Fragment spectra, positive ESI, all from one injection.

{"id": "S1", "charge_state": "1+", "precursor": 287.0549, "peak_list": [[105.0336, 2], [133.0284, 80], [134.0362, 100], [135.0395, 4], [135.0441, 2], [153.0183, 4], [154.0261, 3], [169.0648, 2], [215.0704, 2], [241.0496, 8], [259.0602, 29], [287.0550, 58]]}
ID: Ion formula C15H11O6+; adduct and structure open. Confidence 0.99. Observed at 1.2 min.
Annotated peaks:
  287.0550 = precursor
  259.0602 = C14H11O5+ (loss of CO)
  241.0496 = C14H9O4+ (loss of CH2O2)
  134.0362 = C8H6O2+•
  133.0284 = C8H5O2+

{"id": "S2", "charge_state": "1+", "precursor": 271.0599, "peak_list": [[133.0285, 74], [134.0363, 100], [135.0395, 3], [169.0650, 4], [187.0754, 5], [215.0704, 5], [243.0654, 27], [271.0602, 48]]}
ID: Ion formula C15H11O5+; adduct and structure open. Confidence 0.99. Observed at 1.6 min.
Annotated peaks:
  271.0602 = precursor
  243.0654 = C14H11O4+ (loss of CO)
  215.0704 = C13H11O3+ (loss of C2O2)
  187.0754 = C12H11O2+ (loss of C3O3)
  134.0363 = C8H6O2+•
  133.0285 = C8H5O2+

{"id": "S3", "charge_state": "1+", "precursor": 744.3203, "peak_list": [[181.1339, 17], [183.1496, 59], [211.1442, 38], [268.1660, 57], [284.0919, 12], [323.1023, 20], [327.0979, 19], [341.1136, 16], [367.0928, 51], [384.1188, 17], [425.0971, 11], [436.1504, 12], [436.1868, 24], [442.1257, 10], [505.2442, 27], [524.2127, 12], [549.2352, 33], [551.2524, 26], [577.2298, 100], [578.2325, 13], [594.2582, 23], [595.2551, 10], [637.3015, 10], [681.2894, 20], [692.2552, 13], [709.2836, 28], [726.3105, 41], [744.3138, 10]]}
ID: Level 4: C37H44F3N5O8 | [M+H]+. Observed at 1.6 min.
Annotated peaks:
  744.3138 = precursor
  726.3105 = C37H43F3N5O7+ (loss of H2O)
  709.2836 = C37H40F3N4O7+ (loss of H2O + NH3)
  681.2894 = C36H40F3N4O6+ (loss of CH5NO2)
  323.1023 = C18H15N2O4+
  211.1442 = C11H19N2O2+
  183.1496 = C10H19N2O+

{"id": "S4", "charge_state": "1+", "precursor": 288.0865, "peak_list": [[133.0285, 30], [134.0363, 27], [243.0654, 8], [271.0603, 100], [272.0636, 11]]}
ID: Ion formula C15H14NO5+; adduct and structure open. Confidence 0.97. Observed at 1.7 min.
Annotated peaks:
  271.0603 = C15H11O5+ (loss of NH3)
  243.0654 = C14H11O4+ (loss of CH3NO)
  134.0363 = C8H6O2+•
  133.0285 = C8H5O2+

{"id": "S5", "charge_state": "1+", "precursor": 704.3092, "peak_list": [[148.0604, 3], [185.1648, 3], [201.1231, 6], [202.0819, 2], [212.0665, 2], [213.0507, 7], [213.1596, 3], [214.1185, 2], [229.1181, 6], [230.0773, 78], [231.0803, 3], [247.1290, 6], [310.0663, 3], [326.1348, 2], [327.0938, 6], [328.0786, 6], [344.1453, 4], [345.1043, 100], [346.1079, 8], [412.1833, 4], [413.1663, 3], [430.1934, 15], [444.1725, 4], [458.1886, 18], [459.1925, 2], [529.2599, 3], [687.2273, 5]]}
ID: Ion C28H46N7O14+, likely [M+H]+ of C28H45N7O14; structure open. Confidence 0.99. Observed at 1.8 min.
Annotated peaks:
  345.1043 = C12H17N4O8+
  327.0938 = C12H15N4O7+
  247.1290 = C10H19N2O5+
  230.0773 = C8H12N3O5+
  229.1181 = C10H17N2O4+
  213.0507 = C8H9N2O5+
  201.1231 = C9H17N2O3+

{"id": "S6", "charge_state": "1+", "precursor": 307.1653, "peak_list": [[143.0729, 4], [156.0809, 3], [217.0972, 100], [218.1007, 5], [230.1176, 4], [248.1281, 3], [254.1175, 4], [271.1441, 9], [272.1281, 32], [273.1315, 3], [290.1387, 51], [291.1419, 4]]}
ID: Ion formula C16H23N2O4+; adduct and structure open. Confidence 1.00. Observed at 1.9 min.
Annotated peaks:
  290.1387 = C16H20NO4+ (loss of NH3)
  272.1281 = C16H18NO3+ (loss of H2O + NH3)
  271.1441 = C16H19N2O2+ (loss of 2 H2O)
  254.1175 = C16H16NO2+ (loss of 2 H2O + NH3)
  230.1176 = C14H16NO2+ (loss of C2H7NO2)
  217.0972 = C12H13N2O2+ (loss of C4H10O2)

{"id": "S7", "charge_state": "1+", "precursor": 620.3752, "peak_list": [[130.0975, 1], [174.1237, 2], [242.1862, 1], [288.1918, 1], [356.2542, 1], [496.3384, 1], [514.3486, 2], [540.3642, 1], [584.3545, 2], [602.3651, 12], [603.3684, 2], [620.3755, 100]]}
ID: Ion C29H54N3O11+, likely [M+H]+ of C29H53N3O11; structure open. Confidence 0.81. Observed at 1.9 min.
Annotated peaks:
  620.3755 = precursor
  602.3651 = C29H52N3O10+ (loss of H2O)
  584.3545 = C29H50N3O9+ (loss of 2 H2O)
  540.3642 = C28H50N3O7+ (loss of CH4O4)
  514.3486 = C26H48N3O7+
  496.3384 = C26H46N3O6+
  356.2542 = C18H34N3O4+
  288.1918 = C13H26N3O4+
  242.1862 = C12H24N3O2+
  174.1237 = C7H16N3O2+
  130.0975 = C5H12N3O+
Ranked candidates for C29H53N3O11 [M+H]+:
  NC(N)=NCCCC(O)CC(O)CC=CC(O)CC(O)CC=CC(O)CC(O)CC(O)CC=CC(O)CC(O)CC(=O)O (in silico), p=0.19
  none of these, p=0.81

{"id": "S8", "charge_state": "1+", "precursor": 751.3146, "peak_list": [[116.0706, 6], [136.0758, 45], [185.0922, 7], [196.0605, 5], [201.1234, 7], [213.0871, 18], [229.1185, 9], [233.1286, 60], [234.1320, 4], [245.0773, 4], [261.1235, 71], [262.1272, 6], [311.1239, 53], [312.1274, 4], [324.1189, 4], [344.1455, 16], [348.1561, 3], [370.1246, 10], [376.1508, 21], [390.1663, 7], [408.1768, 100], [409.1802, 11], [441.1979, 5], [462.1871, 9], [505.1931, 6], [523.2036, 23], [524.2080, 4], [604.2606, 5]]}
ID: Ion C33H47N6O14+, likely [M+H]+ of C33H46N6O14; structure open. Confidence 0.99. Observed at 2.0 min.
Annotated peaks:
  462.1871 = C22H28N3O8+
  408.1768 = C19H26N3O7+
  390.1663 = C19H24N3O6+
  376.1508 = C18H22N3O6+
  370.1246 = C15H20N3O8+
  344.1455 = C14H22N3O7+
  261.1235 = C14H17N2O3+
  233.1286 = C13H17N2O2+
  229.1185 = C10H17N2O4+
  213.0871 = C9H13N2O4+
  201.1234 = C9H17N2O3+
  196.0605 = C9H10NO4+
  185.0922 = C8H13N2O3+
  136.0758 = C8H10NO+
  116.0706 = C5H10NO2+

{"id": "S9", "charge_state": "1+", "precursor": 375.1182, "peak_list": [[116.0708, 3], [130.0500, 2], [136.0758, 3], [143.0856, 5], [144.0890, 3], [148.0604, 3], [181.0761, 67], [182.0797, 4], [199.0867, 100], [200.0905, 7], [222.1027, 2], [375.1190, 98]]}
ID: Ion C18H19N2O7+, likely [M+H]+ of C18H18N2O7; structure open. Confidence 0.96. Observed at 2.0 min.
Annotated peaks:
  375.1190 = precursor
  199.0867 = C12H11N2O+
  181.0761 = C12H9N2+
  143.0856 = C11H11+
Ranked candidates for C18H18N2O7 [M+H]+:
  O=C(O)C1OC(OCc2nccc3c2[nH]c2ccccc23)C(O)C(O)C1O (in silico), p=0.12
  none of these, p=0.88

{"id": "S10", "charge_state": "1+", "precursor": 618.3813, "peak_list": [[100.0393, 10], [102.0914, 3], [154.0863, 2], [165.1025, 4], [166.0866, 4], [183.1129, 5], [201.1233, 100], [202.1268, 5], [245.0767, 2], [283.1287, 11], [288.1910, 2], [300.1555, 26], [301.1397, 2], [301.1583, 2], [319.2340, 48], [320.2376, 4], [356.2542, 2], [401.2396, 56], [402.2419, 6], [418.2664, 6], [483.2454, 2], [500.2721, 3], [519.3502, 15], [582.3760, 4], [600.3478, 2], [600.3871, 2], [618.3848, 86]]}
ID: Ion C27H52N7O9+, likely [M+H]+ of C27H51N7O9; structure open. Confidence 0.99. Observed at 2.2 min.
Annotated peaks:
  618.3848 = precursor
  519.3502 = C23H47N6O7+ (loss of C4H5NO2)
  418.2664 = C18H36N5O6+
  401.2396 = C18H33N4O6+
  319.2340 = C14H31N4O4+
  300.1555 = C13H22N3O5+
  283.1287 = C13H19N2O5+
  201.1233 = C9H17N2O3+
  183.1129 = C9H15N2O2+
  166.0866 = C9H12NO2+
  165.1025 = C9H13N2O+
  100.0393 = C4H6NO2+
Ranked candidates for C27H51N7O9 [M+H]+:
  NCCCCCN(O)C(=O)CCC(=O)NCCCCCN(O)C(=O)CCC(=O)NCCCCCN(O)C(=O)CCC(N)=O (in silico), p=0.13
  none of these, p=0.87

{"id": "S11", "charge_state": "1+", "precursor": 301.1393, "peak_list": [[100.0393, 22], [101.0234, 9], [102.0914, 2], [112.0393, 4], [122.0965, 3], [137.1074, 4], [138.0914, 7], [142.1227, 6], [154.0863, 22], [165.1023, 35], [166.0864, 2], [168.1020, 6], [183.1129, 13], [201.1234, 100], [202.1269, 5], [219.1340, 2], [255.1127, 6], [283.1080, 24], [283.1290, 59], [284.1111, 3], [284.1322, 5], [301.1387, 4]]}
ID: Ion formula C13H21N2O6+; adduct and structure open. Confidence 1.00. Observed at 2.2 min.
Annotated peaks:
  301.1387 = precursor
  283.1290 = C13H19N2O5+ (loss of H2O)
  201.1234 = C9H17N2O3+
  183.1129 = C9H15N2O2+
  168.1020 = C9H14NO2+
  165.1023 = C9H13N2O+
  154.0863 = C8H12NO2+
  142.1227 = C8H16NO+
  138.0914 = C8H12NO+
  137.1074 = C8H13N2+
  112.0393 = C5H6NO2+
  101.0234 = C4H5O3+
  100.0393 = C4H6NO2+

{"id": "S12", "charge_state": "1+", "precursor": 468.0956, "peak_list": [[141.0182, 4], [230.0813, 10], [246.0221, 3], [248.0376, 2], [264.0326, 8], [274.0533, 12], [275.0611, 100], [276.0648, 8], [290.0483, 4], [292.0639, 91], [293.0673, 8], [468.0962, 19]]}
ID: Formula only (level 4): ion C20H22NO10S+; adduct uncertain. Observed at 2.2 min.
Annotated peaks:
  468.0962 = precursor
  292.0639 = C14H14NO4S+
  275.0611 = C14H13NO3S+•
  274.0533 = C14H12NO3S+
  264.0326 = C12H10NO4S+
  230.0813 = C13H12NO3+
  141.0182 = C6H5O4+

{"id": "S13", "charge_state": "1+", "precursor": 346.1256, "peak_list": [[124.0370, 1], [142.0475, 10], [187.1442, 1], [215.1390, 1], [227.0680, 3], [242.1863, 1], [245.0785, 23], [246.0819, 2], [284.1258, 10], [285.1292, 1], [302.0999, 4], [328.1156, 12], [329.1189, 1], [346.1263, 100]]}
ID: Ion C16H21NNaO6+, likely [M+Na]+ of C16H21NO6; structure open. Likely class: Carboxylic acids and derivatives. Confidence 0.99. Observed at 2.2 min.
Annotated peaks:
  346.1263 = precursor
  328.1156 = C16H19NNaO5+ (loss of H2O)
  302.0999 = C14H17NNaO5+ (loss of C2H4O)
  284.1258 = C15H19NNaO3+ (loss of CH2O3)
  245.0785 = C12H14NaO4+
  227.0680 = C12H12NaO3+
  142.0475 = C4H9NNaO3+

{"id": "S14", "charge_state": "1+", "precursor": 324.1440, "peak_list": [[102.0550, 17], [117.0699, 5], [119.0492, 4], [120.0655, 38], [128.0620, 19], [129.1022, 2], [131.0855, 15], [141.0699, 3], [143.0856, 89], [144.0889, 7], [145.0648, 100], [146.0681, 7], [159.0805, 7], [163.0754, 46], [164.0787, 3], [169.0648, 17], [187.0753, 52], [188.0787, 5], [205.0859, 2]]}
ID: Ion formula C16H22NO6+; adduct and structure open. Confidence 0.99. Observed at 2.3 min.
Annotated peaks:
  187.0753 = C12H11O2+
  169.0648 = C12H9O+
  163.0754 = C10H11O2+
  159.0805 = C11H11O+
  145.0648 = C10H9O+
  143.0856 = C11H11+
  131.0855 = C10H11+
  128.0620 = C10H8+•
  120.0655 = C4H10NO3+
  119.0492 = C8H7O+
  117.0699 = C9H9+
  102.0550 = C4H8NO2+

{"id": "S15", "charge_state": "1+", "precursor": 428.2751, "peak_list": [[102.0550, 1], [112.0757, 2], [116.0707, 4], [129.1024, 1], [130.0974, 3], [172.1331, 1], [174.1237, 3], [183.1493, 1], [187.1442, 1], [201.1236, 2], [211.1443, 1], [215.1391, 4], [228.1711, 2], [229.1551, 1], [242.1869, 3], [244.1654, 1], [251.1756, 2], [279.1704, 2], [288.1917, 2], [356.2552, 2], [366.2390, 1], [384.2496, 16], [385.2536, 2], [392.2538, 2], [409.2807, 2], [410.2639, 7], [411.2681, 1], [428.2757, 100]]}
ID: Tentative composition C21H38N3O6+. Confidence 0.54. Observed at 2.4 min.
Annotated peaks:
  428.2757 = precursor
  410.2639 = C21H36N3O5+ (loss of H2O)
  392.2538 = C21H34N3O4+ (loss of 2 H2O)
  384.2496 = C19H34N3O5+ (loss of C2H4O)
  366.2390 = C19H32N3O4+ (loss of C2H6O2)
  356.2552 = C18H34N3O4+ (loss of C3H4O2)
  288.1917 = C13H26N3O4+
  279.1704 = C15H23N2O3+
  251.1756 = C14H23N2O2+
  244.1654 = C11H22N3O3+
  242.1869 = C12H24N3O2+
  229.1551 = C11H21N2O3+
  228.1711 = C11H22N3O2+
  215.1391 = C10H19N2O3+
  211.1443 = C11H19N2O2+
  201.1236 = C9H17N2O3+
  187.1442 = C9H19N2O2+
  183.1493 = C10H19N2O+
  174.1237 = C7H16N3O2+
  172.1331 = C9H18NO2+
  130.0974 = C5H12N3O+
  129.1024 = C6H13N2O+
  116.0707 = C5H10NO2+
  112.0757 = C6H10NO+
  102.0550 = C4H8NO2+

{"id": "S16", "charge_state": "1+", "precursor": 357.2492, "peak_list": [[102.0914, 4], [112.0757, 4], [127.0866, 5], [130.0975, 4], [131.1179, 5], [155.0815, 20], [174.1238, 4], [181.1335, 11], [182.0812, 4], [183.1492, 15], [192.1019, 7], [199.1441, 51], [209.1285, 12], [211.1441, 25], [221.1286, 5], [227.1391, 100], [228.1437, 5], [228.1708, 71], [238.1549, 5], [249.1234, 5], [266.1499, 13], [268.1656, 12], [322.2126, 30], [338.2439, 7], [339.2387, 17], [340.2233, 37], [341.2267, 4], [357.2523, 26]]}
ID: Ion C17H33N4O4+, likely [M+H]+ of C17H32N4O4; structure open. Confidence 0.95. Observed at 2.4 min.
Annotated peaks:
  357.2523 = precursor
  340.2233 = C17H30N3O4+ (loss of NH3)
  339.2387 = C17H31N4O3+ (loss of H2O)
  322.2126 = C17H28N3O3+ (loss of H2O + NH3)
  268.1656 = C13H22N3O3+ (loss of C4H11NO)
  238.1549 = C12H20N3O2+
  228.1708 = C11H22N3O2+
  227.1391 = C11H19N2O3+
  211.1441 = C11H19N2O2+
  209.1285 = C11H17N2O2+
  199.1441 = C10H19N2O2+
  192.1019 = C11H14NO2+
  183.1492 = C10H19N2O+
  181.1335 = C10H17N2O+
  174.1238 = C7H16N3O2+
  155.0815 = C7H11N2O2+
  131.1179 = C6H15N2O+
  130.0975 = C5H12N3O+
  127.0866 = C6H11N2O+
  112.0757 = C6H10NO+
  102.0914 = C5H12NO+

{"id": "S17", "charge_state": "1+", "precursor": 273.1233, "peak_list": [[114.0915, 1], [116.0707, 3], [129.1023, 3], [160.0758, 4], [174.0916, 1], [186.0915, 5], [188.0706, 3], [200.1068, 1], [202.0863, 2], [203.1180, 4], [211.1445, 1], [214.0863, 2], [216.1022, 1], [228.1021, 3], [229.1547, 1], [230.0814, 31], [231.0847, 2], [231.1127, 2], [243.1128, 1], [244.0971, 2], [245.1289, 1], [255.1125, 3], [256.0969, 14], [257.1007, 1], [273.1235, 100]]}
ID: Ion C15H17N2O3+, likely [M+H]+ of C15H16N2O3; structure open. Confidence 0.85. Observed at 2.4 min.
Annotated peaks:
  273.1235 = precursor
  256.0969 = C15H14NO3+ (loss of NH3)
  255.1125 = C15H15N2O2+ (loss of H2O)
  244.0971 = C14H14NO3+ (loss of CH3N)
  231.1127 = C13H15N2O2+ (loss of C2H2O)
  230.0814 = C13H12NO3+ (loss of C2H5N)
  228.1021 = C14H14NO2+ (loss of CH3NO)
  214.0863 = C13H12NO2+ (loss of C2H5NO)
  203.1180 = C12H15N2O+ (loss of C3H2O2)
  202.0863 = C12H12NO2+ (loss of C3H5NO)
  188.0706 = C11H10NO2+ (loss of C4H7NO)
  186.0915 = C12H12NO+ (loss of C3H5NO2)
  160.0758 = C10H10NO+
  116.0707 = C5H10NO2+

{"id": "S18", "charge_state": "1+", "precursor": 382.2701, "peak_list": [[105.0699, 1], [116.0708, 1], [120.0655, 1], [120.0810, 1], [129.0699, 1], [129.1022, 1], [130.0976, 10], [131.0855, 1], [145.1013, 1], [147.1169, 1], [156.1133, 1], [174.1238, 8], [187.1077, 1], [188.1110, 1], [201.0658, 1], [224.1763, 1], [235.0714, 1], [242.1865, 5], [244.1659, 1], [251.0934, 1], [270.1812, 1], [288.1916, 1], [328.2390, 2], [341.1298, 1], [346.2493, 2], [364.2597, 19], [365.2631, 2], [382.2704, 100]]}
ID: Ion C20H36N3O4+, likely [M+H]+ of C20H35N3O4; structure open. Confidence 0.90. Observed at 2.4 min.
Annotated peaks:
  382.2704 = precursor
  364.2597 = C20H34N3O3+ (loss of H2O)
  346.2493 = C20H32N3O2+ (loss of 2 H2O)
  328.2390 = C20H30N3O+ (loss of 3 H2O)
  288.1916 = C13H26N3O4+ (loss of C7H10)
  270.1812 = C13H24N3O3+
  244.1659 = C11H22N3O3+
  242.1865 = C12H24N3O2+
  201.0658 = C11H9N2O2+
  187.1077 = C8H15N2O3+
  174.1238 = C7H16N3O2+
  156.1133 = C7H14N3O+
  130.0976 = C5H12N3O+
  120.0655 = C4H10NO3+
  116.0708 = C5H10NO2+

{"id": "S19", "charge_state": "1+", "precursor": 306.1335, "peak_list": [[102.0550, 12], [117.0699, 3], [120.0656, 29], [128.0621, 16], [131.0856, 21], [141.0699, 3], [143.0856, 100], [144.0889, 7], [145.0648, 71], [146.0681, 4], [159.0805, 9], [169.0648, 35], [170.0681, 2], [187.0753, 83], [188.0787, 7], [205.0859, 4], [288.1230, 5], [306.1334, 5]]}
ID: Ion formula C16H20NO5+; adduct and structure open. Confidence 1.00. Observed at 2.5 min.
Annotated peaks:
  306.1334 = precursor
  288.1230 = C16H18NO4+ (loss of H2O)
  187.0753 = C12H11O2+
  169.0648 = C12H9O+
  159.0805 = C11H11O+
  145.0648 = C10H9O+
  143.0856 = C11H11+
  131.0856 = C10H11+
  128.0621 = C10H8+•
  120.0656 = C4H10NO3+
  102.0550 = C4H8NO2+

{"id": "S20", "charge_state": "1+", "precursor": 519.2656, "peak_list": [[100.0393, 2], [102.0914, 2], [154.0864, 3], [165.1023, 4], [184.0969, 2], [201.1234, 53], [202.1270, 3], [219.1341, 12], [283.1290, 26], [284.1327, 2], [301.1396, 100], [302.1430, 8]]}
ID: Ion C22H39N4O10+, likely [M+H]+ of C22H38N4O10; structure open. Confidence 0.97. Observed at 2.6 min.
Annotated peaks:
  301.1396 = C13H21N2O6+
  283.1290 = C13H19N2O5+
  219.1341 = C9H19N2O4+
  201.1234 = C9H17N2O3+
  165.1023 = C9H13N2O+
Ranked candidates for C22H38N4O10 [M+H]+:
  O=C(O)CCC(=O)NCCCCCN(O)C(=O)CCC(=O)NCCCCCN(O)C(=O)CCC(=O)O (in silico), p=0.22
  none of these, p=0.78

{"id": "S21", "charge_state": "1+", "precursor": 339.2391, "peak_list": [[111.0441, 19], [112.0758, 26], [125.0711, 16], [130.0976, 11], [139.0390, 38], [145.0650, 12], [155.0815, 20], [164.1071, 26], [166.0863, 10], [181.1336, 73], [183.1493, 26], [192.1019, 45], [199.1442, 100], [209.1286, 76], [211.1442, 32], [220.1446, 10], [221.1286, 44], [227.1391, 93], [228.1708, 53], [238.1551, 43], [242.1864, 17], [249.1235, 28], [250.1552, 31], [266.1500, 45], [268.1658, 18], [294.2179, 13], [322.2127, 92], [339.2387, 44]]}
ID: Tentative composition C17H31N4O3+. Confidence 0.76. Observed at 2.6 min.
Annotated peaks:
  339.2387 = precursor
  322.2127 = C17H28N3O3+ (loss of NH3)
  294.2179 = C16H28N3O2+ (loss of CH3NO)
  268.1658 = C13H22N3O3+ (loss of C4H9N)
  266.1500 = C13H20N3O3+ (loss of C4H11N)
  250.1552 = C13H20N3O2+ (loss of C4H11NO)
  242.1864 = C12H24N3O2+ (loss of C5H7NO)
  238.1551 = C12H20N3O2+
  228.1708 = C11H22N3O2+
  227.1391 = C11H19N2O3+
  221.1286 = C12H17N2O2+
  220.1446 = C12H18N3O+
  211.1442 = C11H19N2O2+
  209.1286 = C11H17N2O2+
  199.1442 = C10H19N2O2+
  192.1019 = C11H14NO2+
  183.1493 = C10H19N2O+
  181.1336 = C10H17N2O+
  166.0863 = C9H12NO2+
  164.1071 = C10H14NO+
  155.0815 = C7H11N2O2+
  145.0650 = C10H9O+
  139.0390 = C7H7O3+
  130.0976 = C5H12N3O+
  125.0711 = C6H9N2O+
  112.0758 = C6H10NO+
  111.0441 = C6H7O2+

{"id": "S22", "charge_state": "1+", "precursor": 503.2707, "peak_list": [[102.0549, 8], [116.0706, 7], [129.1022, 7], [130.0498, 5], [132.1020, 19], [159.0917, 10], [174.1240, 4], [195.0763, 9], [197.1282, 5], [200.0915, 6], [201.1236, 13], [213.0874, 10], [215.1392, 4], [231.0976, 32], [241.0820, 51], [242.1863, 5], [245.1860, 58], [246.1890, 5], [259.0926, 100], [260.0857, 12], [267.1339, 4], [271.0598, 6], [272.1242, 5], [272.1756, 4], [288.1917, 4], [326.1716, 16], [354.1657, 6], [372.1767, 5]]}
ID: Ion C22H39N4O9+, likely [M+H]+ of C22H38N4O9; structure open. Confidence 0.96. Observed at 2.6 min.
Annotated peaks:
  372.1767 = C16H26N3O7+
  354.1657 = C16H24N3O6+
  326.1716 = C15H24N3O5+
  288.1917 = C13H26N3O4+
  272.1242 = C11H18N3O5+
  271.0598 = C15H11O5+
  259.0926 = C10H15N2O6+
  245.1860 = C12H25N2O3+
  242.1863 = C12H24N3O2+
  241.0820 = C10H13N2O5+
  231.0976 = C9H15N2O5+
  215.1392 = C10H19N2O3+
  213.0874 = C9H13N2O4+
  201.1236 = C9H17N2O3+
  200.0915 = C9H14NO4+
  197.1282 = C10H17N2O2+
  195.0763 = C9H11N2O3+
  159.0917 = C10H11N2+
  132.1020 = C6H14NO2+
  130.0498 = C5H8NO3+
  129.1022 = C6H13N2O+
  116.0706 = C5H10NO2+
  102.0549 = C4H8NO2+

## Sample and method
Sample origin: Streptomyces sp.
MS platform: Q Exactive
Study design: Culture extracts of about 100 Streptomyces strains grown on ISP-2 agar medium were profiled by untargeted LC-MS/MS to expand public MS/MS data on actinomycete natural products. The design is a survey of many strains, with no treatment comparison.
Sample: extract: methanol; medium: ISP-2 agar; time: 14 days; method: C18 reversed phase, positive mode DDA, Q Exactive; material: culture extract
Dataset: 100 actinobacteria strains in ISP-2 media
